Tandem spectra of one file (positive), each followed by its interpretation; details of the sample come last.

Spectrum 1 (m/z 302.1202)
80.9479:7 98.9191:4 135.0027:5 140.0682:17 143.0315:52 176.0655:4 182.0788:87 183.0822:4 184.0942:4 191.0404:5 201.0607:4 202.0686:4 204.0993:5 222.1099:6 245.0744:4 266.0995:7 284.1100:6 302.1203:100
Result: Ion formula probably C11H21NNaO7+. It comes off at 0.3 min.
Annotated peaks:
140.0682 C5H11NNaO2+
143.0315 C4H8NaO4+
182.0788 C7H13NNaO3+
184.0942 C7H15NNaO3+
202.0686 C6H13NNaO5+
222.1099 C10H17NNaO3+ (CH4O4 lost)
284.1100 C11H19NNaO6+ (H2O lost)
302.1203 C11H21NNaO7+ precursor
Structure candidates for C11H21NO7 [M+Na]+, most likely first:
CC(C)C(NC(C=O)C(O)C(O)C(O)CO)C(=O)O: 0.30
not listed: 0.70

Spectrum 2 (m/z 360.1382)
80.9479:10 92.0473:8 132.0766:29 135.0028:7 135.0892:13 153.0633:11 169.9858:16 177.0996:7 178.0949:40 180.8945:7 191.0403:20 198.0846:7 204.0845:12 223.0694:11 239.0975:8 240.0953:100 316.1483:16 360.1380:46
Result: Ion C12H23N3NaO8+, likely [M+Na]+ of C12H23N3O8; structure open. Likely class: Carboxylic acids and derivatives. It comes off at 0.3 min.
Annotated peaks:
92.0473 C4H7NNa+
132.0766 C4H10N3O2+
135.0028 C2H3N2O5+
135.0892 C6H12N2Na+
153.0633 C5H10N2NaO2+
177.0996 C8H14N2NaO+
178.0949 C7H13N3NaO+
198.0846 C6H13N3NaO3+
204.0845 C6H15NNaO5+
223.0694 C8H12N2NaO4+
240.0953 C8H15N3NaO4+
316.1483 C11H23N3NaO6+ (CO2 lost)
360.1380 C12H23N3NaO8+ precursor
Structure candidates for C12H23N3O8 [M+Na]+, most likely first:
NC(=O)NCCCC(NC1OC(CO)C(O)C(O)C1O)C(=O)O: 0.14
NC(=O)NCCCC(NC(C=O)C(O)C(O)C(O)CO)C(=O)O (in silico): 0.13
not listed: 0.73

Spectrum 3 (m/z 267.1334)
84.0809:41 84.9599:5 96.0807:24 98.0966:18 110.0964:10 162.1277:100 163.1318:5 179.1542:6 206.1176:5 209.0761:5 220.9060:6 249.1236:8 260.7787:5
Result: Level 4: C13H18N2O4 | [M+H]+. It comes off at 1.8 min.
Annotated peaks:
84.0809 C5H10N+
96.0807 C6H10N+
98.0966 C6H12N+
110.0964 C7H12N+
162.1277 C11H16N+
179.1542 C11H19N2+ (C2O4 lost)
206.1176 C12H16NO2+ (CH3NO2 lost)
249.1236 C13H17N2O3+ (H2O lost)

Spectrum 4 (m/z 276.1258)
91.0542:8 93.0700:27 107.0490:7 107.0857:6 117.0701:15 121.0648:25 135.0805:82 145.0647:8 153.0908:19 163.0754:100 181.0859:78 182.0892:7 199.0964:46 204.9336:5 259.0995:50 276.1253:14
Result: Ion C12H22NO4S+, likely [M+NH4]+ of C12H18O4S; structure open. It comes off at 2.5 min.
Annotated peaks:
91.0542 C7H7+
93.0700 C7H9+
107.0490 C7H7O+
107.0857 C8H11+
117.0701 C9H9+
121.0648 C8H9O+
135.0805 C9H11O+
145.0647 C10H9O+
153.0908 C9H13O2+
163.0754 C10H11O2+
181.0859 C10H13O3+ (C2H9NOS lost)
199.0964 C10H15O4+ (C2H7NS lost)
259.0995 C12H19O4S+ (NH3 lost)
276.1253 C12H22NO4S+ precursor

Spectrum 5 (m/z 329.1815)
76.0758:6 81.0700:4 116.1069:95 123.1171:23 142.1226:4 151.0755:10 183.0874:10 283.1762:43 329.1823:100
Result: Ion C14H25N4O5+, likely [M+H]+ of C14H24N4O5; structure open. It comes off at 2.6 min.
Annotated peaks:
76.0758 C3H10NO+
81.0700 C6H9+
116.1069 C6H14NO+
123.1171 C9H15+
142.1226 C8H16NO+
151.0755 C9H11O2+
183.0874 C7H11N4O2+
283.1762 C13H23N4O3+ (CH2O2 lost)
329.1823 C14H25N4O5+ precursor
Structure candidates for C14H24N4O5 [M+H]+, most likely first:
CC(=O)C(NC(=O)C(CC(N)=O)NC(=O)C(C)NC=O)C(C)C: 0.10
not listed: 0.90

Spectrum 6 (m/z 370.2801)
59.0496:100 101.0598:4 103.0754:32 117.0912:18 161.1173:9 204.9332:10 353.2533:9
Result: Ion C17H40NO7+, likely [M+NH4]+ of C17H36O7; structure open. Likely class: Organooxygen compounds. It comes off at 3.5 min.
Annotated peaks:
59.0496 C3H7O+
101.0598 C5H9O2+
103.0754 C5H11O2+
117.0912 C6H13O2+
161.1173 C8H17O3+
353.2533 C17H37O7+ (NH3 lost)
Structure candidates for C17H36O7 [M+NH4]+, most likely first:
CC(O)COC(C)COC(C)COC(C)COC(C)COCCO (in silico): 0.10
CC(CO)OCC(C)OCC(C)OCC(C)OCC(C)OCCO (in silico): 0.03
not listed: 0.87

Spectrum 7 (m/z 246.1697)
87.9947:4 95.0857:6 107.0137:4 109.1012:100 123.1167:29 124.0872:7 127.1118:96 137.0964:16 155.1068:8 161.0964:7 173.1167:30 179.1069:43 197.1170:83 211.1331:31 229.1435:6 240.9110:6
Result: Composition C12H24NO4+; not identified further. Likely class: Keto acids and derivatives. It comes off at 3.9 min.
Annotated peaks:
95.0857 C7H11+
109.1012 C8H13+
123.1167 C9H15+
127.1118 C8H15O+
137.0964 C9H13O+
155.1068 C9H15O2+ (C3H9NO2 lost)
161.0964 C11H13O+ (CH11NO3 lost)
173.1167 C9H17O3+ (C3H7NO lost)
179.1069 C11H15O2+ (CH9NO2 lost)
197.1170 C11H17O3+ (CH7NO lost)
211.1331 C12H19O3+ (H2O + NH3 lost)
229.1435 C12H21O4+ (NH3 lost)

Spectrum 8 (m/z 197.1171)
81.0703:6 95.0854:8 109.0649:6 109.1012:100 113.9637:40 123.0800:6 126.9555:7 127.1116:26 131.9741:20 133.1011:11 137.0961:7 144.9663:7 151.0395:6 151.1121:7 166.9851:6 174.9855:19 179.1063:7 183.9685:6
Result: Composition C11H17O3+; not identified further. It comes off at 3.9 min.
Annotated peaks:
81.0703 C6H9+
95.0854 C7H11+
109.0649 C7H9O+ (C4H8O2 lost)
109.1012 C8H13+ (C3H4O3 lost)
123.0800 C8H11O+ (C3H6O2 lost)
127.1116 C8H15O+ (C3H2O2 lost)
133.1011 C10H13+ (CH2O2 + H2O lost)
137.0961 C9H13O+ (C2H4O2 lost)
151.1121 C10H15O+ (CH2O2 lost)
179.1063 C11H15O2+ (H2O lost)

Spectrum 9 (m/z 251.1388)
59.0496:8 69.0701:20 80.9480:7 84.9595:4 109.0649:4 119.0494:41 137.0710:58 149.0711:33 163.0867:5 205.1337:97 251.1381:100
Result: Ion C13H19N2O3+, likely [M+H]+ of C13H18N2O3; structure open. It comes off at 4.3 min.
Annotated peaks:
59.0496 C3H7O+
69.0701 C5H9+
109.0649 C7H9O+
119.0494 C8H7O+
137.0710 C7H9N2O+
149.0711 C8H9N2O+
163.0867 C9H11N2O+ (C4H8O2 lost)
205.1337 C12H17N2O+ (CH2O2 lost)
251.1381 C13H19N2O3+ precursor

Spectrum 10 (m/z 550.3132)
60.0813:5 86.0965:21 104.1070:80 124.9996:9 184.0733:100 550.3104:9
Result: Composition C26H49NO9P+; not identified further. Likely class: Glycerophospholipids. It comes off at 4.8 min.
Annotated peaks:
60.0813 C3H10N+
86.0965 C5H12N+
104.1070 C5H14NO+
124.9996 C2H6O4P+
184.0733 C5H15NO4P+
550.3104 C26H49NO9P+ precursor

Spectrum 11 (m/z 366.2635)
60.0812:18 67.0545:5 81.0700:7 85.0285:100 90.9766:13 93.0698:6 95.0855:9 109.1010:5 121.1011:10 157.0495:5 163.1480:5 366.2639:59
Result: Level 3: CAR 14:3 | C21H35NO4 | [M+H]+. It comes off at 5.0 min.
Annotated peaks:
60.0812 C3H10N+
67.0545 C5H7+
81.0700 C6H9+
85.0285 C4H5O2+
93.0698 C7H9+
95.0855 C7H11+
109.1010 C8H13+
121.1011 C9H13+
157.0495 C7H9O4+
163.1480 C12H19+
366.2639 C21H36NO4+ precursor

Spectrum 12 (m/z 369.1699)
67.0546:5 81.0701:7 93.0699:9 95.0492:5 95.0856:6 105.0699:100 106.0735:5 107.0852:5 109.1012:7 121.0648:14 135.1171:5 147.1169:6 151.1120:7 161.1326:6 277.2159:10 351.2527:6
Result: Composition C22H25O5+; not identified further. It comes off at 6.2 min.
Annotated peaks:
67.0546 C5H7+
81.0701 C6H9+
93.0699 C7H9+
95.0492 C6H7O+
95.0856 C7H11+
105.0699 C8H9+
107.0852 C8H11+
109.1012 C8H13+
121.0648 C8H9O+
135.1171 C10H15+
147.1169 C11H15+
151.1120 C10H15O+
161.1326 C12H17+
Structure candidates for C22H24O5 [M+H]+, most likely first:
Cc1ccc(C2OCC3OC4COC(c5ccc(C)cc5)OC4C3O2)cc1 (in silico): 0.07
Cc1ccc(COC2COC3C(OC(=O)c4ccc(C)cc4)COC23)cc1: 0.06
Cc1ccc(C2OCC3OCC4OC(c5ccc(C)cc5)OC4C3O2)cc1 (in silico): 0.03
not listed: 0.84

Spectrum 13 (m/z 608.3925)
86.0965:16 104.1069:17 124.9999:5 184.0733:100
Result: Ion C30H59NO9P+, likely [M+H]+ of C30H58NO9P; structure open. Likely class: Glycerophospholipids. It comes off at 6.6 min.
Annotated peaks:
86.0965 C5H12N+
104.1069 C5H14NO+
124.9999 C2H6O4P+
184.0733 C5H15NO4P+

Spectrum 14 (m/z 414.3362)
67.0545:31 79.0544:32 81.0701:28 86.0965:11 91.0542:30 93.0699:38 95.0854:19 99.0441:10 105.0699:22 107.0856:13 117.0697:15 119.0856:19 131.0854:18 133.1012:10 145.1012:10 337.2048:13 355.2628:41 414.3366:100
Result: Composition C27H44NO2+; not identified further. It comes off at 6.7 min.
Annotated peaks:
67.0545 C5H7+
79.0544 C6H7+
81.0701 C6H9+
86.0965 C5H12N+
91.0542 C7H7+
93.0699 C7H9+
95.0854 C7H11+
99.0441 C5H7O2+
105.0699 C8H9+
107.0856 C8H11+
117.0697 C9H9+
119.0856 C9H11+
131.0854 C10H11+
133.1012 C10H13+
145.1012 C11H13+
355.2628 C24H35O2+ (C3H9N lost)
414.3366 C27H44NO2+ precursor

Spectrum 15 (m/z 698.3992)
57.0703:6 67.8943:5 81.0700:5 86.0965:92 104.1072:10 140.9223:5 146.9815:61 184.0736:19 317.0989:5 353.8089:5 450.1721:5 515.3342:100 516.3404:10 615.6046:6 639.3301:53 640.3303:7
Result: Ion C34H62NNaO10P+, likely [M+Na]+ of C34H62NO10P; structure open. Likely class: Glycerophospholipids. It comes off at 6.8 min.
Annotated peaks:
57.0703 C4H9+
81.0700 C6H9+
86.0965 C5H12N+
104.1072 C5H14NO+
146.9815 C2H5NaO4P+

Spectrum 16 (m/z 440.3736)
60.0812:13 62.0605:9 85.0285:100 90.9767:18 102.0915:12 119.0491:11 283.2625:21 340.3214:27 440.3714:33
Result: CAR 19:1, C26H49NO4, [M+H]+; acylcarnitine by its class-specific fragments. It comes off at 7.2 min.
Annotated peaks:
60.0812 C3H10N+
62.0605 C2H8NO+
85.0285 C4H5O2+
102.0915 C5H12NO+
119.0491 C8H7O+
283.2625 C18H35O2+
340.3214 C21H42NO2+
440.3714 C26H50NO4+ precursor

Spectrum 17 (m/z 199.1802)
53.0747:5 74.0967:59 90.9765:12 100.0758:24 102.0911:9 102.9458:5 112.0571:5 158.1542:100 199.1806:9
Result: Composition C11H23N2O+; not identified further. Likely class: Organic carbonic acids and derivatives. It comes off at 8.6 min.
Annotated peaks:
74.0967 C4H12N+
100.0758 C5H10NO+ (C6H13N lost)
102.0911 C5H12NO+ (C6H11N lost)
158.1542 C9H20NO+ (C2H3N lost)
199.1806 C11H23N2O+ precursor
